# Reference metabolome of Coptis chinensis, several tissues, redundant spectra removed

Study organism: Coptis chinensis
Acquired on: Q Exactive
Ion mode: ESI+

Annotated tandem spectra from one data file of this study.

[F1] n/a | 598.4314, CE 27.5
67.0551;428(C5H7+) 81.0707;420(C6H9+) 95.0860;335(C7H11+) 121.1015;422(C9H13+) 163.1117;468(C11H15O+) 181.1221;326(C11H17O2+) 283.1541;406(C15H23O5+) 301.1643;477(C15H25O6+) 337.2738;536(C21H37O3+) 563.3937;999(C33H55O7+)
Call: Likely formula C33H56O8 ([M+NH4]+, ion C33H60NO8+).

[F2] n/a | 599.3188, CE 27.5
55.0552;116(C4H7+) 67.0551;148(C5H7+) 69.0707;248(C5H9+) 81.0707;161(C6H9+) 83.0863;186(C6H11+) 95.0861;199(C7H11+) 97.1017;152(C7H13+) 98.9847;284(H4O4P+) 155.0103;200(C3H8O5P+) 339.2894;999(C21H39O3+)
Call: [M+H]+ of LPI 18:1, C27H51O12P.

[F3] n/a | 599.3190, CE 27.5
55.0553;112 67.0552;151(C5H7+) 69.0708;228(C5H9+) 81.0706;168(C6H9+) 83.0863;174(C6H11+) 95.0861;174(C7H11+) 98.9847;275(H4O4P+) 155.0104;215(C3H8O5P+) 339.2894;999(C21H39O3+) 563.2966;111(C27H48O10P+)
Call: [M+H]+ of LPI 18:1, C27H51O12P.

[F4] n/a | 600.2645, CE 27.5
159.0805;103(C11H11O+) 187.0753;115(C12H11O2+) 189.0911;46(C12H13O2+) 208.0970;27 220.0427;25 231.1010;44(C14H15O3+) 249.1120;999(C14H17O4+) 267.1220;64(C14H19O5+) 334.1067;30 569.1454;35
Call: Likely formula C28H38O13 ([M+NH4]+, ion C28H42NO13+). Class: Lignan glycosides.
Chance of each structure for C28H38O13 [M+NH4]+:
  Lyoniresinol 9'-glucoside, COc1cc(C2c3c(cc(OC)c(O)c3OC)CC(CO)C2COC2OC(CO)C(O)C(O)C2O)cc(OC)c1O 0.26
  Lyoniresinol 9-glucoside, COc1cc(C2c3c(cc(OC)c(O)c3OC)CC(COC3OC(CO)C(O)C(O)C3O)C2CO)cc(OC)c1O 0.07
  other 0.67

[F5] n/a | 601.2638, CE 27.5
107.0495;204(C7H7O+) 135.0443;67(C8H7O2+) 163.0389;155(C9H7O3+) 167.0703;999(C9H11O3+) 181.0856;89(C10H13O3+) 193.0865;79(C11H13O3+) 249.1129;83(C14H17O4+) 361.1653;185(C20H25O6+) 371.1483;56(C21H23O6+) 389.1574;59
Call: The ion is C32H41O11+.

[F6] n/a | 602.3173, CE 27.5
85.0291;999(C4H5O2+) 87.0084;487(C3H3O3+) 105.0188;490(C3H5O4+) 109.0288;417(C6H5O2+) 127.0393;622(C6H7O3+) 283.2059;476(C20H27O+) 301.2162;809(C20H29O2+) 319.2264;741(C20H31O3+) 336.1231;523 531.2602;386(C29H39O9+)
Call: Likely formula C29H44O12 ([M+NH4]+, ion C29H48NO12+).

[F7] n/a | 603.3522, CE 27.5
67.0549;250(C5H7+) 81.0342;205(C5H5O+) 81.0705;323(C6H9+) 95.0860;248(C7H11+) 99.0446;999(C5H7O2+) 119.0856;250(C9H11+) 131.0857;204(C10H11+) 145.1011;291(C11H13+) 585.3417;296(C34H49O8+) 603.3557;967(precursor)
Call: Best ion formula, uncertain: C34H51O9+.

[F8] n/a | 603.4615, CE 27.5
81.0706;361(C6H9+) 91.0547;470(C7H7+) 95.0862;375(C7H11+) 117.0703;375(C9H9+) 131.0858;368(C10H11+) 147.0803;400(C10H11O+) 273.1845;557(C18H25O2+) 313.2734;451(C19H37O3+) 347.2212;660(C21H31O4+) 585.4520;999(C37H61O5+)
Call: The ion is C37H63O6+.

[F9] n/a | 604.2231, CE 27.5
53.0395;49(C4H5+) 69.0342;46(C4H5O+) 81.0343;81(C5H5O+) 85.0291;80(C4H5O2+) 97.0289;69(C5H5O2+) 99.0445;999(C5H7O2+) 117.0548;86(C5H9O3+) 127.0389;45(C6H7O3+) 147.0442;236(C9H7O2+) 261.0970;151(C11H17O7+)
Call: Best ion formula, uncertain: C26H38NO15+.

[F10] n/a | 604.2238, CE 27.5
85.0291;209(C4H5O2+) 99.0446;999(C5H7O2+) 107.0495;234(C7H7O+) 165.0548;239(C9H9O3+) 280.1189;201(C14H18NO5+) 308.1127;204(C15H18NO6+) 550.1914;306(C26H32NO12+) 568.2006;238(C26H34NO13+) 586.2137;779(C26H36NO14+) 604.2194;238(precursor)
Call: Best ion formula, uncertain: C26H38NO15+.

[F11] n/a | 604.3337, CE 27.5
69.0343;380(C4H5O+) 85.0291;999(C4H5O2+) 87.0083;352(C3H3O3+) 105.0186;326(C3H5O4+) 119.0856;364(C9H11+) 127.0390;625(C6H7O3+) 267.2110;654(C20H27+) 285.2208;940(C20H29O+) 303.2314;734(C20H31O2+) 336.1215;304
Call: Likely formula C29H46O12 ([M+NH4]+, ion C29H50NO12+).

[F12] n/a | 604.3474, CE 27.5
97.0291;184(C5H5O2+) 107.0495;430(C7H7O+) 123.0444;215(C7H7O2+) 125.0472;424(C6H7NO2+•) 136.0759;274(C8H10NO+) 148.0760;224(C9H10NO+) 165.0551;236(C9H9O3+) 568.3264;606(C33H46NO7+) 586.3381;999(C33H48NO8+) 604.3524;260(precursor)
Call: Best ion formula, uncertain: C33H50NO9+.

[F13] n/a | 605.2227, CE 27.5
81.0342;47(C5H5O+) 91.0548;74(C7H7+) 103.0547;53(C8H7+) 119.0494;232(C8H7O+) 131.0492;171(C9H7O+) 147.0441;291(C9H7O2+) 163.0752;43(C10H11O2+) 175.0390;798(C10H7O3+) 207.0652;999(C11H11O4+) 369.1176;72(C17H21O9+)
Call: Best ion formula, uncertain: C30H37O13+.

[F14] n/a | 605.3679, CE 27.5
81.0340;251(C5H5O+) 81.0707;274(C6H9+) 95.0862;276(C7H11+) 99.0445;999(C5H7O2+) 105.0703;220(C8H9+) 119.0859;236(C9H11+) 145.1016;273(C11H13+) 159.1168;227(C12H15+) 587.3580;374(C34H51O8+) 605.3721;792(precursor)
Call: Best ion formula, uncertain: C34H53O9+.

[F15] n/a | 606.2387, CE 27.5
91.0549;16 119.0494;52(C8H7O+) 147.0440;999(C9H7O2+) 165.0545;15 265.1066;53(C14H17O5+) 309.0963;70(C15H17O7+) 427.1605;12 606.2322;10
Call: Likely formula C26H36O15 ([M+NH4]+, ion C26H40NO15+).

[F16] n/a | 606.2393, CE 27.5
85.0291;33 99.0445;157(C5H7O2+) 103.0547;24 117.0549;19 120.0810;999 127.0391;19 131.0491;38 149.0594;26 166.0862;449(C9H12NO2+) 261.0959;51
Call: Formula only (level 4): ion C26H40NO15+; adduct uncertain.

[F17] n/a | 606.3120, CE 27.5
73.0292;349(C3H5O2+) 99.0445;999(C5H7O2+) 111.0444;320(C6H7O2+) 163.1116;296(C11H15O+) 181.1221;450(C11H17O2+) 191.1066;312(C12H15O2+) 227.1274;355(C12H19O4+) 320.0912;433(C19H14NO4+) 451.1955;289 469.2070;333
Call: The ion is C28H48NO13+.

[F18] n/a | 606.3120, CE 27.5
73.0292;349(C3H5O2+) 99.0445;999(C5H7O2+) 111.0444;320(C6H7O2+) 163.1116;296(C11H15O+) 181.1221;450(C11H17O2+) 191.1066;312(C12H15O2+) 227.1274;355(C12H19O4+) 320.0912;433(C19H14NO4+) 451.1955;289 469.2070;333
Call: The ion is C28H48NO13+.

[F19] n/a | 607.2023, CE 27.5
69.0343;43(C4H5O+) 85.0291;92(C4H5O2+) 99.0445;40(C5H7O2+) 127.0390;49(C6H7O3+) 157.0647;62(C11H9O+) 187.0754;246(C12H11O2+) 199.0752;78(C13H11O2+) 201.0910;64(C13H13O2+) 217.0860;999(C13H13O3+) 285.0752;57(C16H13O5+)
Call: The ion is C29H35O14+. Class: Lignan glycosides.

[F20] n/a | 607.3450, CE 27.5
57.0709;57 67.0550;59(C5H7+) 69.0707;67(C5H9+) 81.0705;108(C6H9+) 85.0291;54(C4H5O2+) 93.0704;58(C7H9+) 95.0863;94(C7H11+) 99.0446;70(C5H7O2+) 107.0861;49(C8H11+) 607.3452;999(precursor)
Call: C31H52NaO10+ fits the precursor and fragments; [M+Na]+ of C31H52O10. Structure not assigned.
